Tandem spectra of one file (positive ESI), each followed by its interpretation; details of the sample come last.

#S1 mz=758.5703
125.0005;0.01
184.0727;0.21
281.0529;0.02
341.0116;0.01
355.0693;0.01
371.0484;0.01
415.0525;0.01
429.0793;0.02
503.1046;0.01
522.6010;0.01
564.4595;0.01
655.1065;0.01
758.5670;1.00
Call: phosphatidylcholine; PC 34:2; C42H80NO8P; [M+H]+. Only the total of carbons and double bonds is known. RT = 1042 s.
Annotated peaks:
- 184.0727 C5H15NO4P+
- 758.5670 C42H81NO8P+ precursor

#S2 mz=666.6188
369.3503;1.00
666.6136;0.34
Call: cholesteryl ester; CE 18:2; C45H76O2; [M+NH4]+. RT = 756 s.
Annotated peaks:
- 369.3503 C27H45+
- 666.6136 C45H80NO2+ precursor

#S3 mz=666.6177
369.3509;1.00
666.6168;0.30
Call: CE 18:2, C45H76O2, [M+NH4]+; cholesteryl ester by its class-specific fragments. The chain is known only by its carbons and double bonds. RT = 817 s.
Annotated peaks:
- 369.3509 C27H45+
- 666.6168 C45H80NO2+ precursor

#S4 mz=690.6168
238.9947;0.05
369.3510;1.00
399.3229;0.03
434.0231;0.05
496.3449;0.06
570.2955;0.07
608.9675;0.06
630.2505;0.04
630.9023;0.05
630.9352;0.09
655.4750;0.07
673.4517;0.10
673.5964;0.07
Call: Lipid: CE 20:4 (C47H76O2, [M+NH4]+). RT = 1041 s.
Annotated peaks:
- 369.3510 C27H45+
- 673.5964 C47H77O2+ (loss of NH3)

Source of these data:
Sample origin: Homo sapiens
Material: fasted plasma
Method: positive mode QTOF
Clinical group: bipolar disorder (type I)
Title: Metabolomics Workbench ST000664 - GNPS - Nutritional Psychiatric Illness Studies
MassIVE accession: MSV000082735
